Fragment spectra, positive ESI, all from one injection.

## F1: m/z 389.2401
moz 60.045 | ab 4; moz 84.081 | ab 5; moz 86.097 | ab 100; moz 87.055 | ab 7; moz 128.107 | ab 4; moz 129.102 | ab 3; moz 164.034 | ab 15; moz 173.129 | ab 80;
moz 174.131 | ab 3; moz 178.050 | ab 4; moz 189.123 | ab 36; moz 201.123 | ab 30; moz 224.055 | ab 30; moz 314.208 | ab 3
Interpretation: Fragment formulas: 201.123 C9H17N2O3+, 189.123 C8H17N2O3+, 173.129 C8H17N2O2+, 86.097 C5H12N+. Likely formula C17H32N4O6 ([M+H]+, ion C17H33N4O6+). Class: Polypeptides. Estimated probability 0.96. It comes off at 2.6 min.
Chance of each structure for C17H32N4O6 [M+H]+: CC(C)CC(NC(=O)C(N)CO)C(=O)NC(CC(C)C)C(=O)NCC(=O)O (in silico), p=0.12; CCC(C)C(NC(=O)C(N)CO)C(=O)NC(CC(C)C)C(=O)NCC(=O)O (in silico), p=0.03; not listed, p=0.85

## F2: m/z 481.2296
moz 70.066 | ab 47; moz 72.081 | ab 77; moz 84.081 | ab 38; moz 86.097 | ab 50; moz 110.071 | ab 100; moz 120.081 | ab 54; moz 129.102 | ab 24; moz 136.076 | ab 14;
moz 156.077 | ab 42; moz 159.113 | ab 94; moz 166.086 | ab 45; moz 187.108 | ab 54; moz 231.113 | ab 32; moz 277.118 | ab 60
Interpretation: Fragment formulas: 159.113 C7H15N2O2+, 110.071 C5H8N3+. Likely formula C22H32N4O8 ([M+H]+, ion C22H33N4O8+). Class: Polypeptides. Estimated probability 0.97. It comes off at 2.7 min.
Chance of each structure for C22H32N4O8 [M+H]+: CC(C)C(NC(=O)C(N)CO)C(=O)NC(CCC(=O)O)C(=O)NC(Cc1ccccc1)C(=O)O (in silico), p=0.22; not listed, p=0.78

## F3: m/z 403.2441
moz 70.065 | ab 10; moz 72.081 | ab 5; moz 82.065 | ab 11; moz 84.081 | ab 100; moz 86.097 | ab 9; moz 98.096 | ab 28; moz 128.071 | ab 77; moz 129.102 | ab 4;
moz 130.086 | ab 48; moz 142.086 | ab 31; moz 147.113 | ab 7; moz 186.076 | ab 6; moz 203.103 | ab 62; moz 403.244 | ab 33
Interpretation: C19H35N2O7+ fits the precursor and fragments; [M+H]+ of C19H34N2O7. Structure not assigned. It comes off at 2.7 min.

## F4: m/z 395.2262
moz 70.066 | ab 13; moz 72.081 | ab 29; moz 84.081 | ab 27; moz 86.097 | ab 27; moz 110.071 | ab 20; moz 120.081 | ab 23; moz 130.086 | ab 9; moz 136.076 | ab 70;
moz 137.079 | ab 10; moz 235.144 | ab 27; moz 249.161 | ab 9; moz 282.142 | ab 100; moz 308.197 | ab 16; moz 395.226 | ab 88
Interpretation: Peaks explained: 282.142 C11H21N3NaO4+, 136.076 C8H10NO+. Likely formula C17H32N4O5 ([M+Na]+, ion C17H32N4NaO5+). Estimated probability 0.92. It comes off at 2.8 min.

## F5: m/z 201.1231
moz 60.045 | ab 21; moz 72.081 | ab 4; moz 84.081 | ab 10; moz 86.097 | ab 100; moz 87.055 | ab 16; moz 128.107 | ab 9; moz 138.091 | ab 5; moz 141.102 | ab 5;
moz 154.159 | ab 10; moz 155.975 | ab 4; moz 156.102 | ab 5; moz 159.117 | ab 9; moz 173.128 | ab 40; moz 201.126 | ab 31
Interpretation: Likely formula C9H16N2O3 ([M+H]+, ion C9H17N2O3+). Class: Carboxylic acids and derivatives. Estimated probability 0.85. It comes off at 2.8 min.
Chance of each structure for C9H16N2O3 [M+H]+: Cyclo-(Ile-Ser), CCC(C)C1NC(=O)C(CO)NC1=O, p=0.29; CC(C)CC1N=C(O)C(CO)N=C1O, p=0.19; not listed, p=0.52

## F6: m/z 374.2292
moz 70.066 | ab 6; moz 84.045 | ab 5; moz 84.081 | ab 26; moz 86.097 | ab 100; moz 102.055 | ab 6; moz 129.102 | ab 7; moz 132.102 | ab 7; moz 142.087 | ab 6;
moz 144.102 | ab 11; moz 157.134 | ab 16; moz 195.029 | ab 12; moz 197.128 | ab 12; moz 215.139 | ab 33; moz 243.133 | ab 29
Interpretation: Likely formula C17H31N3O6 ([M+H]+, ion C17H32N3O6+). Estimated probability 0.75. It comes off at 2.8 min.

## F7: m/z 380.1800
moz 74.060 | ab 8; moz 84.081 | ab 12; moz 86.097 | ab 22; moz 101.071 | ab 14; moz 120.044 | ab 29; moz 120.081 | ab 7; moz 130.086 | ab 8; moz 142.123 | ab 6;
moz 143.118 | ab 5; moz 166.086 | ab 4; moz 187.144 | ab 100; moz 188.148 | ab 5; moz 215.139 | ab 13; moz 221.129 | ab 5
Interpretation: Main product ions: 187.144 C9H19N2O2+, 120.044 C7H6NO+, 101.071 C4H9N2O+, 86.097 C5H12N+. Likely formula C18H25N3O6 ([M+H]+, ion C18H26N3O6+). Class: Carboxylic acids and derivatives. Estimated probability 0.91. It comes off at 2.8 min.

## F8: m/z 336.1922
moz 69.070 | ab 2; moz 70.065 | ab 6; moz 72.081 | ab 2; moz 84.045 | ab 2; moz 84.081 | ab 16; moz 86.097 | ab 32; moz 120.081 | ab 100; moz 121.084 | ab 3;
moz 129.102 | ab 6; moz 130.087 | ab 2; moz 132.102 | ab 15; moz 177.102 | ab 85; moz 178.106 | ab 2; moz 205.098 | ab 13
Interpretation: Likely formula C17H25N3O4 ([M+H]+, ion C17H26N3O4+). Estimated probability 0.98. It comes off at 2.9 min.
Chance of each structure for C17H25N3O4 [M+H]+: Gly-Phe-Leu, CC(C)CC(NC(=O)C(Cc1ccccc1)NC(=O)CN)C(=O)O, p=0.20; Gly-Phe-Ile, CCC(C)C(NC(=O)C(Cc1ccccc1)NC(=O)CN)C(=O)O, p=0.06; Phe-Gly-Leu, CC(C)CC(NC(=O)CNC(=O)C(N)Cc1ccccc1)C(=O)O, p=0.03; not listed, p=0.71

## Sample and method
Organism or sample type: Mus musculus
MS platform: Q Exactive
Method: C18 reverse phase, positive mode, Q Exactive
Material: stool
Strain: C57BL/6N
Extract: methanol-water (1:1)
Latitude and longitude as deposited: 42.06 N, 87.67 W
Sleep: ad libitum
Treatment: BBS (control)
Time: necropsy
Data set: ONR Primary - Stool
